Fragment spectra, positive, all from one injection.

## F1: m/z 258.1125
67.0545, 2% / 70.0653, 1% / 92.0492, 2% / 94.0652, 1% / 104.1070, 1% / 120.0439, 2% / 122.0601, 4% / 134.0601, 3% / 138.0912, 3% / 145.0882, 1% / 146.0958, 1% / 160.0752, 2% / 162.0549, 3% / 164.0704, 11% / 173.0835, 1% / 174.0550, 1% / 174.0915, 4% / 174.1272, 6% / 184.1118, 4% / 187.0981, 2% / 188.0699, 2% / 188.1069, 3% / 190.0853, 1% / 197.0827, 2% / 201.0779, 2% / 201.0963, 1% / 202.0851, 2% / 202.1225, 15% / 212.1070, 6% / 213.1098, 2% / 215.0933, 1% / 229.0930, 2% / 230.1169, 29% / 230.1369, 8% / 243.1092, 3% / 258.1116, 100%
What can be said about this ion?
Likely formula C15H15NO3 ([M+H]+, ion C15H16NO3+). RT = 3.8 min

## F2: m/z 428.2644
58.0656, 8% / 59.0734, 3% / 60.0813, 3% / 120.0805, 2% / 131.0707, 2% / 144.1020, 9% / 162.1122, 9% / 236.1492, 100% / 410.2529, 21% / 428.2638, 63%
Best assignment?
Ion formula probably C22H38NO7+. RT = 3.7 min

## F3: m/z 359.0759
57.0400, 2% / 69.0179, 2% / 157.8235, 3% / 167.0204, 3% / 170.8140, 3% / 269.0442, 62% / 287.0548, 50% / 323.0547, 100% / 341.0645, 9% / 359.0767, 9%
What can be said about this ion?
Fragments: 323.0547 C18H11O6+, 269.0442 C15H9O5+. The ion is C18H15O8+. RT = 3.4 min

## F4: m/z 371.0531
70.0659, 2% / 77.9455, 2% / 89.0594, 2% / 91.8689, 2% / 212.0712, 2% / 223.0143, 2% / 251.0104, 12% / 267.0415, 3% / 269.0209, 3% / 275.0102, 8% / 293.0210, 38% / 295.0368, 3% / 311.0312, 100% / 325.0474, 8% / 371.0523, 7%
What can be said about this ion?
Likely formula C16H15ClO8 ([M+H]+, ion C16H16ClO8+). RT = 3.7 min

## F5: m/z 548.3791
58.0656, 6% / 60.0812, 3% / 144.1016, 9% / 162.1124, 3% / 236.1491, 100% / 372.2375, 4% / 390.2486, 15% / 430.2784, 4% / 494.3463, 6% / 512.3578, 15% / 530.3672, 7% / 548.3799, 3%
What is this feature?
Likely formula C28H53NO9 ([M+H]+, ion C28H54NO9+). RT = 3.9 min

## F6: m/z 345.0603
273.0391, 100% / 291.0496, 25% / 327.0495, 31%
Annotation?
The ion is C17H13O8+. RT = 4.0 min

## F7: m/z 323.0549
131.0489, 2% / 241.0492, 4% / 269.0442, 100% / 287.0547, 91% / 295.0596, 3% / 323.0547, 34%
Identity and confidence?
Fragments: 269.0442 C15H9O5+, 241.0492 C14H9O4+. The ion is C18H11O6+. RT = 3.9 min

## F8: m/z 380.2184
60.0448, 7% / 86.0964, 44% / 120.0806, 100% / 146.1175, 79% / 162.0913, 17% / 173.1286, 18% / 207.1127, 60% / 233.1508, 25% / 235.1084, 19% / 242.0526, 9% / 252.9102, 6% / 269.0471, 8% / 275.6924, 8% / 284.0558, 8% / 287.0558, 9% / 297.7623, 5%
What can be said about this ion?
Main product ions: 207.1127 C11H15N2O2+, 146.1175 C7H16NO2+, 120.0806 C8H10N+. Likely formula C19H29N3O5 ([M+H]+, ion C19H30N3O5+). RT = 3.5 min

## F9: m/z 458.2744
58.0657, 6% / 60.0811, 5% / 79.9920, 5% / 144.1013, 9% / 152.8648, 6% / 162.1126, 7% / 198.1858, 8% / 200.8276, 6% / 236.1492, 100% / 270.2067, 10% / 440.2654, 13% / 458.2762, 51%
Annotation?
Level 4: C23H39NO8 | [M+H]+. RT = 3.6 min

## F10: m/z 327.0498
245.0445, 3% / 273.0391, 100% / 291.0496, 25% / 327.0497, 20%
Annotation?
The ion is C17H11O7+. Another ion of the same compound would help confirm this. RT = 4.0 min

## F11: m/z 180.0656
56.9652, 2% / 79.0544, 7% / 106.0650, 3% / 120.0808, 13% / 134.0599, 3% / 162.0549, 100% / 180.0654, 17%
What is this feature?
Assigned ions: 162.0549 C9H8NO2+, 79.0544 C6H7+. Likely formula C9H9NO3 ([M+H]+, ion C9H10NO3+). RT = 3.6 min

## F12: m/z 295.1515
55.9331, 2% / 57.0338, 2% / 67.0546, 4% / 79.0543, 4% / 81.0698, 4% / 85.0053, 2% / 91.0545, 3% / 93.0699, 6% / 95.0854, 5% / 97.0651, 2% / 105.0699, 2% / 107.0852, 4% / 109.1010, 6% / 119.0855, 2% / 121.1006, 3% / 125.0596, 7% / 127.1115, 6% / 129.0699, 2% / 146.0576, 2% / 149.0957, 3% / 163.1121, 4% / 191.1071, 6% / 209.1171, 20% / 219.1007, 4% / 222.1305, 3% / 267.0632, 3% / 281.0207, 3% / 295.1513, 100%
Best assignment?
The ion is C14H24NaO5+. Another ion of the same compound would help confirm this. RT = 4.0 min

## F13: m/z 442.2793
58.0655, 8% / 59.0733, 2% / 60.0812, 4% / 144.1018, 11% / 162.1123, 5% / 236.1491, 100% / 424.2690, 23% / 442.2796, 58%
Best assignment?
Main product ions: 424.2690 C23H38NO6+, 236.1491 C10H22NO5+, 144.1018 C7H14NO2+. Ion formula probably C23H40NO7+. RT = 4.0 min

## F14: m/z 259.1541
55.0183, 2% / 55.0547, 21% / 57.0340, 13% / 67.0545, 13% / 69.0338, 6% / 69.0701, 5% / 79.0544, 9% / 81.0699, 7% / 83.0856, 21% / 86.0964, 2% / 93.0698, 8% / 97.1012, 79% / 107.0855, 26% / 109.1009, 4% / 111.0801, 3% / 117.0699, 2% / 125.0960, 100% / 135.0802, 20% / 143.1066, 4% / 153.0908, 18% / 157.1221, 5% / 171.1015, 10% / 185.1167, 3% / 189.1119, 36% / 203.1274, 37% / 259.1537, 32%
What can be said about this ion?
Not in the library, but it fragments like Diethyl 2-methyl-3-oxosuccinate (CCOC(=O)C(=O)C(C)C(=O)OCC) offset by +56.0626 = +C4H8. That gives C13H22O5 ([M+H]+). The formula is firmer than the structure. RT = 3.7 min

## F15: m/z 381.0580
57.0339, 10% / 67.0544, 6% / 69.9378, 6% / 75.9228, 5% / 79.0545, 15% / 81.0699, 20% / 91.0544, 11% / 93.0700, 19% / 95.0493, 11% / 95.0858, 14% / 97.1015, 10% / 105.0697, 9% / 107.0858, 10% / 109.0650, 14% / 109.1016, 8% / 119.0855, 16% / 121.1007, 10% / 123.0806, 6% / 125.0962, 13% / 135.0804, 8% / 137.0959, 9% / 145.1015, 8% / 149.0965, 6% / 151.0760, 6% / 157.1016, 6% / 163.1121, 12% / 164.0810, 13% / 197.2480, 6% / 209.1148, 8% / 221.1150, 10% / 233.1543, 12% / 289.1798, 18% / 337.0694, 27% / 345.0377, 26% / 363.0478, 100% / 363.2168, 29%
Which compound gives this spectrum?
Likely formula C18H14O8 ([M+Na]+, ion C18H14NaO8+). RT = 4.0 min

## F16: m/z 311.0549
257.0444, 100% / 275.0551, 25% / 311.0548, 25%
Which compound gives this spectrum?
Ion formula probably C17H11O6+. RT = 3.9 min

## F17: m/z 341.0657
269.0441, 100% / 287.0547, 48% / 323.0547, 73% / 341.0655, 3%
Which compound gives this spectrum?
The ion is C18H13O7+. RT = 3.9 min

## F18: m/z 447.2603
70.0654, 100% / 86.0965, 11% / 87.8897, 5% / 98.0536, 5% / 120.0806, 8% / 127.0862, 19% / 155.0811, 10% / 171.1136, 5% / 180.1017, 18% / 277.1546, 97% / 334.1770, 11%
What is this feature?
Likely formula C23H34N4O5 ([M+H]+, ion C23H35N4O5+). RT = 3.5 min

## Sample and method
Source given for the study: environmental samples
Instrument: Q Exactive
Method: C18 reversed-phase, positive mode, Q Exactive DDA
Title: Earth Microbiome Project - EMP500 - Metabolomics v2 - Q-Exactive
